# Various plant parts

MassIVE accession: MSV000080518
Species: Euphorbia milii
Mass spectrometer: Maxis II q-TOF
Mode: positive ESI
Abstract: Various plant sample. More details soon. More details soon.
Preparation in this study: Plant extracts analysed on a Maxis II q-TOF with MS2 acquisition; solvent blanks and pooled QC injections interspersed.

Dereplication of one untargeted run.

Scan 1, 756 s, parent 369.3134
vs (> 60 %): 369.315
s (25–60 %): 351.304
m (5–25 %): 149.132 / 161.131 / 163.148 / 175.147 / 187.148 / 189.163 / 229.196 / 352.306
The ion is C26H41O+. (p = 1.00).
Peak assignments: 163.148 C12H19+; 175.147 C13H19+; 187.148 C14H19+; 189.163 C14H21+; 229.196 C17H25+; 351.304 C26H39+; 369.315 C26H41O+ (precursor)

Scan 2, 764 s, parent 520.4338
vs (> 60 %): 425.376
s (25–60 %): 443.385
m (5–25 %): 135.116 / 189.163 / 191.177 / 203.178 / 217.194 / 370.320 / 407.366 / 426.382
C32H58NO4+; most likely C32H54O4 as [M+NH4]+. No structure assigned. Likely class: Prenol lipids. (p = 0.97).
Peak assignments: 135.116 C10H15+; 189.163 C14H21+; 191.177 C14H23+; 203.178 C15H23+; 217.194 C16H25+; 407.366 C30H47+; 425.376 C30H49O+; 443.385 C30H51O2+

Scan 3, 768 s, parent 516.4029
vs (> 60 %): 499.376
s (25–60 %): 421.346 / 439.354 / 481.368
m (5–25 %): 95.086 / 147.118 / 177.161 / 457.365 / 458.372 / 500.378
C32H54NO4+; most likely C32H50O4 as [M+NH4]+. No structure assigned. (p = 0.93).
Peak assignments: 95.086 C7H11+; 147.118 C11H15+; 421.346 C30H45O+; 439.354 C30H47O2+; 457.365 C30H49O3+; 481.368 C32H49O3+; 499.376 C32H51O4+

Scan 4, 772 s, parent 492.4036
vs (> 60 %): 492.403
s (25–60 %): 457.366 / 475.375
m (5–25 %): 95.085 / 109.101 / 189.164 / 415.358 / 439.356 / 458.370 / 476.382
The ion is C30H54NO4+. (p = 1.00).
Peak assignments: 95.085 C7H11+; 109.101 C8H13+; 189.164 C14H21+; 415.358 C28H47O2+; 439.356 C30H47O2+; 457.366 C30H49O3+; 475.375 C30H51O4+; 492.403 C30H54NO4+ (precursor)

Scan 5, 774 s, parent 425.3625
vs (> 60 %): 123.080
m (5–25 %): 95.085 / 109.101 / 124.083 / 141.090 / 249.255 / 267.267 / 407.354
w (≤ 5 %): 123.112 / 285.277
C26H49O4+; most likely C26H48O4 as [M+H]+. No structure assigned. (p = 0.70).
Peak assignments: 95.085 C7H11+; 109.101 C8H13+; 123.080 C8H11O+; 141.090 C8H13O2+; 249.255 C18H33+; 267.267 C18H35O+; 285.277 C18H37O2+; 407.354 C26H47O3+

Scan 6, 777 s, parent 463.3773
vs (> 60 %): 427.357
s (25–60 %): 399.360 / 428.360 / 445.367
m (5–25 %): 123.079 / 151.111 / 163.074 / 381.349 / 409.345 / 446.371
The ion is C29H51O4+. (p = 1.00).
Peak assignments: 123.079 C8H11O+; 151.111 C10H15O+; 163.074 C10H11O2+; 381.349 C28H45+; 399.360 C28H47O+; 409.345 C29H45O+; 427.357 C29H47O2+; 445.367 C29H49O3+

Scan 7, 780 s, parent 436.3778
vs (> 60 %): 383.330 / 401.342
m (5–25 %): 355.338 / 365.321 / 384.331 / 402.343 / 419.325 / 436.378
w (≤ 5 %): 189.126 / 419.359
C27H50NO3+; most likely C27H46O3 as [M+NH4]+. No structure assigned. (p = 0.95).
Peak assignments: 189.126 C13H17O+; 355.338 C26H43+; 365.321 C27H41+; 383.330 C27H43O+; 401.342 C27H45O2+; 436.378 C27H50NO3+ (precursor)

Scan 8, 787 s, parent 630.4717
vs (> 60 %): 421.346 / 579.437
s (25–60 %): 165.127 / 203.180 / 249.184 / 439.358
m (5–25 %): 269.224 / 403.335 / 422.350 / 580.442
C38H64NO6+; most likely C38H60O6 as [M+NH4]+. No structure assigned. (p = 0.98).
Peak assignments: 165.127 C11H17O+; 203.180 C15H23+; 249.184 C16H25O2+; 269.224 C20H29+; 421.346 C30H45O+; 439.358 C30H47O2+

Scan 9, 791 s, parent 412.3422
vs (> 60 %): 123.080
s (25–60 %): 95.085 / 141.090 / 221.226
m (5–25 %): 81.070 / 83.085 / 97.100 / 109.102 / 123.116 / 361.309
C24H46NO4+; most likely C24H42O4 as [M+NH4]+. No structure assigned. (p = 0.98).
Peak assignments: 81.070 C6H9+; 83.085 C6H11+; 95.085 C7H11+; 97.100 C7H13+; 109.102 C8H13+; 123.080 C8H11O+; 123.116 C9H15+; 141.090 C8H13O2+; 221.226 C16H29+

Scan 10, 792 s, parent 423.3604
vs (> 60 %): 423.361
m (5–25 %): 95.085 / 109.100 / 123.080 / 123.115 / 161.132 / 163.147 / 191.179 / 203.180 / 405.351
Best ion formula, uncertain: C30H47O+. (p = 0.57).
Peak assignments: 95.085 C7H11+; 109.100 C8H13+; 123.080 C8H11O+; 123.115 C9H15+; 163.147 C12H19+; 191.179 C14H23+; 203.180 C15H23+; 405.351 C30H45+; 423.361 C30H47O+ (precursor)

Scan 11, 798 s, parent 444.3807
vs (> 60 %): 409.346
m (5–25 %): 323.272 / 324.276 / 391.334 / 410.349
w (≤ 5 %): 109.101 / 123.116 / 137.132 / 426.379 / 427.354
C29H50NO2+; most likely C29H46O2 as [M+NH4]+. No structure assigned. (p = 0.90).
Peak assignments: 137.132 C10H17+; 391.334 C29H43+; 409.346 C29H45O+; 427.354 C29H47O2+

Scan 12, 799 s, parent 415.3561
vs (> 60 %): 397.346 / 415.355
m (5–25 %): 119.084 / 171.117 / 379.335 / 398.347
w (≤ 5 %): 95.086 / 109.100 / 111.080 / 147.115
C28H47O2+; most likely C28H46O2 as [M+H]+. No structure assigned. Likely class: Steroids and steroid derivatives. (p = 0.93).
Ranked candidates for C28H46O2 [M+H]+: C=C1C(=C(C)C=C2CCCC3(C)C2CCC3C(C)CCCC(C)C)CC(O)CC1O, p=24%; C=C1C(=CC=C2CCCC3(C)C2CCC3C(C)CCCC(C)C)CC(O)C(C)C1O, p=8%; CC(C)CCCC(C)C1CC(=O)C2(C)C3=CCC4CC(O)CCC4(C)C3CCC12C, p=6%; C=C1C(=CC=C2CCCC3(C)C2CCC3C(C)CCCC(C)(C)O)CC(O)CC1C, p=5%; C=C1CC(C)C(O)(O)CC1=CC=C1CCCC2(C)C1CCC2C(C)CCCC(C)C, p=5%; none of these, p=52%
Peak assignments: 111.080 C7H11O+; 119.084 C9H11+; 171.117 C13H15+; 379.335 C28H43+; 397.346 C28H45O+; 415.355 C28H47O2+ (precursor)

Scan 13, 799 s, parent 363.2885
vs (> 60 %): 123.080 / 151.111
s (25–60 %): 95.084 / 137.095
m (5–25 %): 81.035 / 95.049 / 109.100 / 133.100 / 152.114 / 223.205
Best ion formula, uncertain: C23H39O3+. (p = 0.86).
Peak assignments: 81.035 C5H5O+; 95.049 C6H7O+; 95.084 C7H11+; 109.100 C8H13+; 123.080 C8H11O+; 137.095 C9H13O+; 151.111 C10H15O+; 223.205 C15H27O+

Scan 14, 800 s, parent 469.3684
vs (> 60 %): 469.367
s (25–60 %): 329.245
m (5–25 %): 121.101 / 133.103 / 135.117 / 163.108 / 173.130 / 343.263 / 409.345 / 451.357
The ion is C31H49O3+. (p = 0.93).
Peak assignments: 135.117 C10H15+; 329.245 C22H33O2+; 343.263 C23H35O2+; 409.345 C29H45O+; 451.357 C31H47O2+; 469.367 C31H49O3+ (precursor)

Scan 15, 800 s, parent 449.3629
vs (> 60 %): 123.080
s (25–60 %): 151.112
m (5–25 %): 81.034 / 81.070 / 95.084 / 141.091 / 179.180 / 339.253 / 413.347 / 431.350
The ion is C28H49O4+. (p = 1.00).
Peak assignments: 81.034 C5H5O+; 81.070 C6H9+; 95.084 C7H11+; 123.080 C8H11O+; 141.091 C8H13O2+; 151.112 C10H15O+; 179.180 C13H23+; 339.253 C20H35O4+; 431.350 C28H47O3+

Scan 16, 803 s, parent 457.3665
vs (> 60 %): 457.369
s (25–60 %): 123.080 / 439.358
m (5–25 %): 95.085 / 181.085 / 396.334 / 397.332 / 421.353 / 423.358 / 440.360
The ion is C30H49O3+. (p = 0.98).
Peak assignments: 95.085 C7H11+; 123.080 C8H11O+; 181.085 C10H13O3+; 439.358 C30H47O2+; 457.369 C30H49O3+ (precursor)

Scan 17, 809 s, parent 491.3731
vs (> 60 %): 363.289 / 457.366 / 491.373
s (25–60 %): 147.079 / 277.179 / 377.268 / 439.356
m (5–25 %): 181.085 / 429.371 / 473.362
Precursor ion composition C30H51O5+; no structure assigned.
Peak assignments: 147.079 C10H11O+; 181.085 C10H13O3+; 277.179 C17H25O3+; 363.289 C23H39O3+; 377.268 C23H37O4+; 429.371 C29H49O2+; 473.362 C30H49O4+; 491.373 C30H51O5+ (precursor)

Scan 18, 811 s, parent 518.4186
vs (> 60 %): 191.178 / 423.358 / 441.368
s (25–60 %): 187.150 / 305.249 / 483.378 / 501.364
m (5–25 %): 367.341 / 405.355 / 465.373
The ion is C32H56NO4+. (p = 1.00).
Peak assignments: 191.178 C14H23+; 305.249 C20H33O2+; 405.355 C30H45+; 423.358 C30H47O+; 441.368 C30H49O2+; 465.373 C32H49O2+; 483.378 C32H51O3+

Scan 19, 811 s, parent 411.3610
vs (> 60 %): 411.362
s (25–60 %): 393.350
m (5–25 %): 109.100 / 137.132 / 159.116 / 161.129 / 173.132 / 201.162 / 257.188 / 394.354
The ion is C29H47O+. Likely class: Steroids and steroid derivatives. (p = 1.00).
Peak assignments: 109.100 C8H13+; 137.132 C10H17+; 159.116 C12H15+; 173.132 C13H17+; 201.162 C15H21+; 257.188 C18H25O+; 393.350 C29H45+; 411.362 C29H47O+ (precursor)

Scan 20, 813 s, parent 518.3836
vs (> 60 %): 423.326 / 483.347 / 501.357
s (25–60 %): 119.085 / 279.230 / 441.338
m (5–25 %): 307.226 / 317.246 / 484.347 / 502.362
C31H52NO5+; most likely C31H48O5 as [M+NH4]+. No structure assigned. (p = 0.99).
Peak assignments: 119.085 C9H11+; 279.230 C18H31O2+; 307.226 C19H31O3+; 317.246 C21H33O2+; 423.326 C29H43O2+; 441.338 C29H45O3+; 483.347 C31H47O4+; 501.357 C31H49O5+

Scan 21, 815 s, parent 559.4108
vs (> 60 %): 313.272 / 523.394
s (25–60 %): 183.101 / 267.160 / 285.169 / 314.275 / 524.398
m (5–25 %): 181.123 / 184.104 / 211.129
The ion is C33H55N2O5+. This ion alone may not settle the call. (p = 0.95).
Peak assignments: 181.123 C11H17O2+; 183.101 C10H15O3+; 211.129 C7H19N2O5+; 267.160 C15H23O4+; 285.169 C15H25O5+; 313.272 C19H37O3+; 523.394 C33H51N2O3+

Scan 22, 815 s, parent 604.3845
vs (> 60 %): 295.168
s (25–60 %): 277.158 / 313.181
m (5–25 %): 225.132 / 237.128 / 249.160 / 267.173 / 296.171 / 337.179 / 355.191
C34H54NO8+; most likely C34H50O8 as [M+NH4]+. No structure assigned. Likely class: Prenol lipids. (p = 0.96).
Ranked candidates for C34H50O8 [M+NH4]+: CCCCCCCCCC(=O)OC1C(C)C2(O)C3C=C(C)C(=O)C3CC(COC(C)=O)=CC2C2C(C)(C)C12OC(C)=O, p=7%; C=CC(=C)CCC1(C)C(C)CC(OC(=O)CCCCCCCCC)C23C(=CC(=O)CC12)C(OC(C)=O)OC3OC(C)=O, p=7%; none of these, p=86%
Peak assignments: 225.132 C9H21O6+; 237.128 C17H17O+; 249.160 C19H21+; 267.173 C19H23O+; 277.158 C20H21O+; 295.168 C20H23O2+; 313.181 C20H25O3+; 355.191 C22H27O4+

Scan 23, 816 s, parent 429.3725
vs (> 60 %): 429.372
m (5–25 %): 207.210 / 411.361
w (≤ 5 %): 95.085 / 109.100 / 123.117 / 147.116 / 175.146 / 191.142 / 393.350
The ion is C29H49O2+. (p = 0.98).
Peak assignments: 95.085 C7H11+; 109.100 C8H13+; 123.117 C9H15+; 147.116 C11H15+; 175.146 C13H19+; 191.142 C13H19O+; 207.210 C15H27+; 393.350 C29H45+; 411.361 C29H47O+; 429.372 C29H49O2+ (precursor)

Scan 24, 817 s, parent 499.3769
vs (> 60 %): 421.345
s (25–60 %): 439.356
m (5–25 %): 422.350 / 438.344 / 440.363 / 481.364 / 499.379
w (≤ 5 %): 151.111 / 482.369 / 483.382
The ion is C32H51O4+. (p = 0.99).
Peak assignments: 151.111 C10H15O+; 421.345 C30H45O+; 439.356 C30H47O2+; 481.364 C32H49O3+; 499.379 C32H51O4+ (precursor)

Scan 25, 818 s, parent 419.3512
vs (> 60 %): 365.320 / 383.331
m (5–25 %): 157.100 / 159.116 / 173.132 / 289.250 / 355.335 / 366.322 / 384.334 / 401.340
The ion is C27H47O3+. Likely class: Steroids and steroid derivatives. (p = 1.00).
Peak assignments: 157.100 C12H13+; 159.116 C12H15+; 173.132 C13H17+; 289.250 C20H33O+; 355.335 C26H43+; 365.320 C27H41+; 383.331 C27H43O+; 401.340 C27H45O2+

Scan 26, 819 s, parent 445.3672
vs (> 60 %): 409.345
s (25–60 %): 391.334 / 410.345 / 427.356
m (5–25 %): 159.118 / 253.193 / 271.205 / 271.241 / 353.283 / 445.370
C29H49O3+; most likely C29H48O3 as [M+H]+. No structure assigned. Likely class: Steroids and steroid derivatives. (p = 0.87).
Peak assignments: 159.118 C12H15+; 271.205 C19H27O+; 271.241 C20H31+; 391.334 C29H43+; 409.345 C29H45O+; 427.356 C29H47O2+; 445.370 C29H49O3+ (precursor)

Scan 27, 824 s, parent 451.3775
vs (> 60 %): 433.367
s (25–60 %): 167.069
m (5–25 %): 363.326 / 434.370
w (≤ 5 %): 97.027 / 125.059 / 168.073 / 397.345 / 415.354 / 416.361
C28H51O4+; most likely C28H50O4 as [M+H]+. No structure assigned. (p = 0.81).
Peak assignments: 125.059 C7H9O2+; 167.069 C9H11O3+; 363.326 C24H43O2+; 415.354 C28H47O2+; 433.367 C28H49O3+

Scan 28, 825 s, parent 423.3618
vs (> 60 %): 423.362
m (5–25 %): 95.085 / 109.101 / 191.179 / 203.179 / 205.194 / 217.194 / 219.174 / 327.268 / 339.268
Best ion formula, uncertain: C30H47O+. (p = 0.88).
Peak assignments: 95.085 C7H11+; 109.101 C8H13+; 191.179 C14H23+; 203.179 C15H23+; 205.194 C15H25+; 217.194 C16H25+; 219.174 C15H23O+; 327.268 C23H35O+; 339.268 C24H35O+; 423.362 C30H47O+ (precursor)

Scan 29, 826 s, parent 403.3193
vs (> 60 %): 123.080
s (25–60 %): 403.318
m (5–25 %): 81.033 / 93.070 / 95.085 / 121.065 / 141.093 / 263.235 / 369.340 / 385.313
Best ion formula, uncertain: C26H43O3+. (p = 0.85).
Peak assignments: 81.033 C5H5O+; 93.070 C7H9+; 95.085 C7H11+; 121.065 C8H9O+; 123.080 C8H11O+; 141.093 C8H13O2+; 263.235 C18H31O+; 385.313 C26H41O2+; 403.318 C26H43O3+ (precursor)

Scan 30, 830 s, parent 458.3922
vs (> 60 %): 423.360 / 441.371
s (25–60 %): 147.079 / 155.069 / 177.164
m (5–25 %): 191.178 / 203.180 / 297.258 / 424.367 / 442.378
C30H52NO2+; most likely C30H48O2 as [M+NH4]+. No structure assigned. (p = 0.96).
Peak assignments: 147.079 C10H11O+; 177.164 C13H21+; 191.178 C14H23+; 203.180 C15H23+; 297.258 C22H33+; 423.360 C30H47O+; 441.371 C30H49O2+

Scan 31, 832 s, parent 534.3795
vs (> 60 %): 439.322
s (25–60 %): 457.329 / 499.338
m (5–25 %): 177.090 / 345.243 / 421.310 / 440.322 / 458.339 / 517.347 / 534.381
C31H52NO6+; most likely C31H48O6 as [M+NH4]+. No structure assigned. (p = 0.92).
Peak assignments: 177.090 C11H13O2+; 345.243 C22H33O3+; 421.310 C29H41O2+; 439.322 C29H43O3+; 457.329 C29H45O4+; 499.338 C31H47O5+; 517.347 C31H49O6+; 534.381 C31H52NO6+ (precursor)

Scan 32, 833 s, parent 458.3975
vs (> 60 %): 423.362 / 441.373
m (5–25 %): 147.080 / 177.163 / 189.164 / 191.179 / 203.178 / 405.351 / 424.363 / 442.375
C30H52NO2+; most likely C30H48O2 as [M+NH4]+. No structure assigned. (p = 0.97).
Peak assignments: 147.080 C10H11O+; 177.163 C13H21+; 189.164 C14H21+; 191.179 C14H23+; 203.178 C15H23+; 405.351 C30H45+; 423.362 C30H47O+; 441.373 C30H49O2+

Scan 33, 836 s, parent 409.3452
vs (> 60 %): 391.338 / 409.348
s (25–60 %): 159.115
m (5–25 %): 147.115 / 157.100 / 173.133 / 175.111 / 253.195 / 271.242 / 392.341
Best ion formula, uncertain: C29H45O+. (p = 0.61).
Peak assignments: 147.115 C11H15+; 157.100 C12H13+; 159.115 C12H15+; 173.133 C13H17+; 175.111 C12H15O+; 253.195 C19H25+; 271.242 C20H31+; 391.338 C29H43+; 409.348 C29H45O+ (precursor)

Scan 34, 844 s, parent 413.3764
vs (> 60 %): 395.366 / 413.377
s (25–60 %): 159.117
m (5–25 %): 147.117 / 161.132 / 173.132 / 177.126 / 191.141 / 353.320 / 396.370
Level 3: related to the [M+H-H2O]+ ion of 7alpha-Hydroxycholesterol, CC(C)CCCC(C)C1CCC2C3C(O)C=C4CC(O)CCC4(C)C3CCC12C, with +C2H4 (+28.0313 Da). Ion formula C29H49O+. Treat the relationship as a lead only.
Peak assignments: 147.117 C11H15+; 159.117 C12H15+; 173.132 C13H17+; 177.126 C12H17O+; 191.141 C13H19O+; 353.320 C26H41+; 395.366 C29H47+; 413.377 C29H49O+ (precursor)

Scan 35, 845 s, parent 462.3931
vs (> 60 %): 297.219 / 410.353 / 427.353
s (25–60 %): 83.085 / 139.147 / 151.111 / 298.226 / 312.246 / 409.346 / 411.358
C29H52NO3+; most likely C29H48O3 as [M+NH4]+. No structure assigned. Likely class: Steroids and steroid derivatives. (p = 0.97).
Peak assignments: 83.085 C6H11+; 139.147 C10H19+; 151.111 C10H15O+; 409.346 C29H45O+; 427.353 C29H47O2+

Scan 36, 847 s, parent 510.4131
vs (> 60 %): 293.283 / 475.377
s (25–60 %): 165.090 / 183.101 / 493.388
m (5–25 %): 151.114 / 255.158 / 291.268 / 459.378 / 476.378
C30H56NO5+; most likely C30H52O5 as [M+NH4]+. No structure assigned. (p = 0.91).
Peak assignments: 165.090 C10H13O2+; 183.101 C10H15O3+; 255.158 C14H23O4+; 291.268 C20H35O+; 293.283 C20H37O+; 475.377 C30H51O4+; 493.388 C30H53O5+

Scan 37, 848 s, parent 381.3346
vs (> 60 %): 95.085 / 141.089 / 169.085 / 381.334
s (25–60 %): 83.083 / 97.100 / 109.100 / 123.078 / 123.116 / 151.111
Best ion formula, uncertain: C24H45O3+. (p = 0.80).
Peak assignments: 95.085 C7H11+; 97.100 C7H13+; 109.100 C8H13+; 123.116 C9H15+; 141.089 C8H13O2+; 151.111 C10H15O+; 169.085 C9H13O3+; 381.334 C24H45O3+ (precursor)

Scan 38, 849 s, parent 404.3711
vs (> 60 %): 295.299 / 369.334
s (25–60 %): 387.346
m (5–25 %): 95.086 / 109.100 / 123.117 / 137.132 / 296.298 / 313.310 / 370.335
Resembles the [M+NH4]+ spectrum of MG 16:0 (m/z 348.3108); the precursor differs by +C4H8. Formula C23H46O4, [M+NH4]+. Suggests C4H8 more (longer chain). The scaffold is a hypothesis.
Peak assignments: 95.086 C7H11+; 109.100 C8H13+; 123.117 C9H15+; 137.132 C10H17+; 295.299 C20H39O+; 313.310 C20H41O2+; 369.334 C23H45O3+; 387.346 C23H47O4+
